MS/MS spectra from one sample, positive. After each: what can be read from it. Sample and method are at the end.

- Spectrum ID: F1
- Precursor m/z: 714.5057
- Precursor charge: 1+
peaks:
239.2383[52] = C16H31O+; 573.4867[999]; 574.4929[398]
575.4964[87]; 597.4879[103]; 619.4722[115] = C34H68O7P+
Composition C39H73NO8P+; not identified further. Likely class: Glycerophospholipids. Retention 13.1 min.

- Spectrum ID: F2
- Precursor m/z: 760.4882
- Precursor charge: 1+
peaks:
120.9673[166]; 164.0095[462] = C2H8NNaO4P+; 184.0748[999]
185.0760[120]; 263.2372[42] = C16H32NaO+; 437.2063[48]
597.4896[270]; 598.4910[93]; 619.4673[420]
620.4741[193] = C40H62NO4+; 717.4469[257]; 718.4512[151] = C38H66NNaO8P+
757.5552[62]; 760.4883[410] = C41H72NNaO8P+ precursor
Composition C41H72NNaO8P+; not identified further. Likely class: Glycerophospholipids. Retention 10.2 min.

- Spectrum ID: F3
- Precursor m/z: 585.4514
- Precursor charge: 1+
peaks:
95.0874[72]; 109.1027[110] = C8H13+; 119.0866[73] = C9H11+
121.1021[112] = C9H13+; 123.1182[72] = C9H15+; 133.1024[113] = C10H13+
135.1178[126] = C10H15+; 147.1179[139] = C11H15+; 149.1327[94] = C11H17+
159.1179[84] = C12H15+; 161.1332[76] = C12H17+; 173.1335[82] = C13H17+
215.1814[77] = C16H23+; 231.1749[75] = C16H23O+; 233.1898[74]
261.2214[124]; 307.2277[206] = C19H31O3+; 335.2587[232] = C21H35O3+
493.4030[97]; 567.4404[182]; 568.4437[77]
585.4516[999] = C37H61O5+ precursor
Tentative composition C37H61O5+. Retention 9.7 min.

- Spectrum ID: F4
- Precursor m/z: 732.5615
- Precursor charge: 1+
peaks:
245.2288[45] = C18H29+; 262.2535[280] = C18H32N+; 263.2431[85]
272.2597[109] = C16H34NO2+; 280.2643[391] = C18H34NO+; 281.2680[79]
298.2758[232] = C18H36NO2+; 299.2799[45]; 316.2852[50] = C18H38NO3+
534.4891[200] = C34H64NO3+; 535.4932[79]; 552.4998[999] = C34H66NO4+
553.5033[402]; 554.5077[71]; 570.5099[445]
571.5139[174]
Ion C40H78NO10+, likely [M+H]+ of C40H77NO10; structure open. Likely class: Sphingolipids. Retention 9.6 min.

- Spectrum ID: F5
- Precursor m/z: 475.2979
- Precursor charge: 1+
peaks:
251.0480[870] = C12H12O4P+; 252.0521[113]; 307.1100[999] = C16H20O4P+
308.1138[199]; 363.1725[896] = C20H28O4P+; 364.1758[202]
419.2312[53]
Ion C28H44O4P+, likely [M+H]+ of C28H43O4P; structure open. Retention 8.2 min.
Structure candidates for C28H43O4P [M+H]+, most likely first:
bis(2,4-ditert-butylphenyl) hydrogen phosphate, CC(C)(C)c1ccc(OP(=O)(O)Oc2ccc(C(C)(C)C)cc2C(C)(C)C)c(C(C)(C)C)c1 30%
bis(2,6-ditert-butylphenyl) hydrogen phosphate, CC(C)(C)c1cccc(C(C)(C)C)c1OP(=O)(O)Oc1c(C(C)(C)C)cccc1C(C)(C)C 7%
CC(C)(C)CC(C)(C)c1ccc(OP(=O)(O)Oc2ccc(C(C)(C)CC(C)(C)C)cc2)cc1 4%
bis(3,5-ditert-butylphenyl) hydrogen phosphate, CC(C)(C)c1cc(OP(=O)(O)Oc2cc(C(C)(C)C)cc(C(C)(C)C)c2)cc(C(C)(C)C)c1 3%
none of these 56%

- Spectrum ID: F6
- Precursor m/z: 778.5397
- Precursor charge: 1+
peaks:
184.0741[999] = C5H15NO4P+; 185.0775[68]; 497.3100[153]
521.3098[71] = C29H46O6P+
Level 3: PC 36:6 | C44H76NO8P | [M+H]+. Retention 11.1 min.

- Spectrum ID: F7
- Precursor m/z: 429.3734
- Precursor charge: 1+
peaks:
135.0814[58] = C9H11O+; 137.0965[60] = C9H13O+; 149.0962[142]
163.1126[182] = C11H15O+; 165.0921[999] = C10H13O2+; 166.0957[119]
175.1124[49] = C12H15O+; 177.0925[216] = C11H13O2+; 191.1078[187] = C12H15O2+
205.1235[200] = C13H17O2+; 219.1390[119] = C14H19O2+; 233.1556[50] = C15H21O2+
429.3744[198] = C29H49O2+ precursor
Composition C29H49O2+; not identified further. Retention 10.5 min.

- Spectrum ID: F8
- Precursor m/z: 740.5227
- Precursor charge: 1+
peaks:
109.1029[58] = C8H13+; 137.1368[53]; 164.0112[41] = C4H7NO4P+
263.2399[63] = C18H31O+; 306.2776[50]; 337.2696[77]
459.1906[73]; 461.2077[117]; 596.4691[42]
599.5042[999] = C39H67O4+; 600.5073[619]; 601.5106[86]
676.5817[110]; 737.4197[54]; 737.4912[47]
737.6443[47]; 738.6021[41]; 740.5117[41]
PE 36:4, C41H74NO8P, [M+H]+; phosphatidylethanolamine by its class-specific fragments. Retention 12.3 min.

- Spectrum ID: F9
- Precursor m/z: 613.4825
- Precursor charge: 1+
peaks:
95.0867[71] = C7H11+; 109.1026[106] = C8H13+; 121.1028[98] = C9H13+
123.1177[73] = C9H15+; 133.1021[92] = C10H13+; 135.1183[121] = C10H15+
147.1184[106] = C11H15+; 149.1333[96] = C11H17+; 159.1178[69] = C12H15+
161.1336[73] = C12H17+; 173.1332[77] = C13H17+; 259.2068[117] = C18H27O+
261.2219[213] = C18H29O+; 333.2441[80] = C21H33O3+; 335.2590[416] = C21H35O3+
336.2619[91]; 337.2748[126] = C21H37O3+; 521.4359[68]
539.4446[64]; 595.4720[152]; 596.4756[70]
613.4831[999] = C39H65O5+ precursor
Ion C39H65O5+, likely [M+H]+ of C39H64O5; structure open. Retention 9.5 min.

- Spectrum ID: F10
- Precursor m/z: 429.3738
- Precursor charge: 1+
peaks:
137.0974[53] = C9H13O+; 149.0966[94] = C10H13O+; 163.1127[116] = C11H15O+
164.0841[133] = C10H12O2+•; 165.0922[999] = C10H13O2+; 166.0958[121]
175.1134[44] = C12H15O+; 177.0921[140] = C11H13O2+; 191.1080[116] = C12H15O2+
205.1235[146] = C13H17O2+; 219.1390[61] = C14H19O2+; 429.3730[100] = C29H49O2+ precursor
Composition C29H49O2+; not identified further. Likely class: Prenol lipids. Retention 11.1 min.

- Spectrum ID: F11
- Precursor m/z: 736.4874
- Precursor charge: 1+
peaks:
120.9677[69]; 164.0094[210] = C2H8NNaO4P+; 263.2368[84] = C16H32NaO+
306.2811[76] = C20H36NO+; 337.2745[40]; 573.4901[125]
595.4700[170]; 596.4719[72]; 599.5041[999] = C37H68NaO4+
600.5093[292]; 693.4436[99]; 736.4888[150] = C39H72NNaO8P+ precursor
Ion C39H72NNaO8P+, likely [M+Na]+ of C39H72NO8P; structure open. Retention 13.1 min.

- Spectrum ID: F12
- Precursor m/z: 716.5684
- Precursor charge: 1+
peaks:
121.1016[55] = C9H13+; 135.1235[45]; 184.0750[90]
264.2741[99]; 272.2601[172] = C16H34NO2+; 282.2801[275] = C18H36NO+
283.2801[88]; 300.2850[42]; 518.4952[88] = C34H64NO2+
519.4927[45]; 536.5058[999] = C34H66NO3+; 537.5094[602] = C38H65O+
538.5156[86]; 554.5196[245] = C34H68NO4+; 555.5151[104] = C38H67O2+
572.4772[357]; 573.4792[99]; 575.5054[70] = C37H67O4+
Ion C40H78NO9+, likely [M+H]+ of C40H77NO9; structure open. Likely class: Sphingolipids. Retention 10.1 min.

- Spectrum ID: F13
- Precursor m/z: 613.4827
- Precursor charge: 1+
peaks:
95.0873[74]; 109.1028[82] = C8H13+; 121.1024[74] = C9H13+
133.1019[80] = C10H13+; 135.1181[82] = C10H15+; 147.1185[73] = C11H15+
149.1336[81] = C11H17+; 159.1169[72]; 161.1344[65] = C12H17+
173.1340[61] = C13H17+; 259.2066[122] = C18H27O+; 261.2228[208] = C18H29O+
333.2434[75] = C21H33O3+; 335.2593[331] = C21H35O3+; 336.2622[89]
337.2749[116] = C21H37O3+; 521.4363[76] = C36H57O2+; 539.4450[83]
595.4731[144] = C39H63O4+; 596.4770[64]; 611.4241[62]
613.4836[999] = C39H65O5+ precursor
Ion C39H65O5+, likely [M+H]+ of C39H64O5; structure open. Likely class: Glycerolipids. Retention 10.1 min.

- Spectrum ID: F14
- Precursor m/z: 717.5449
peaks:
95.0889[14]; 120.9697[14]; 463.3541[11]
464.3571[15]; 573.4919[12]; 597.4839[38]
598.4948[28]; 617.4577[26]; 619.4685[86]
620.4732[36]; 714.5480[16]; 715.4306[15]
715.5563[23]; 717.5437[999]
No confident match or formula. Retention 11.8 min.

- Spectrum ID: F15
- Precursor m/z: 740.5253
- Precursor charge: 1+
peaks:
123.1189[48]; 164.0103[67]; 263.2385[77] = C18H31O+
306.2793[96]; 337.2800[53]; 459.1871[54]
461.2043[61]; 574.4893[74] = C36H64NO4+; 595.4661[40]
596.4742[95] = C38H62NO4+; 597.4865[48]; 599.5026[999]
600.5076[531]; 601.5090[82]; 694.4532[65]
737.4841[44]
phosphatidylethanolamine; PE 36:4; C41H74NO8P; [M+H]+. Retention 13.0 min.

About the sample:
Source given for the study: food metagenome
Acquired on: maXis
Preparation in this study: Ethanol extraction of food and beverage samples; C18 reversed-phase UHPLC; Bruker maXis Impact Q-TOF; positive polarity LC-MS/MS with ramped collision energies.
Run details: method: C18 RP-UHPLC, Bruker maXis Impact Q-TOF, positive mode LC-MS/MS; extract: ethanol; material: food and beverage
Data set: Global Foodomics dataset 3500
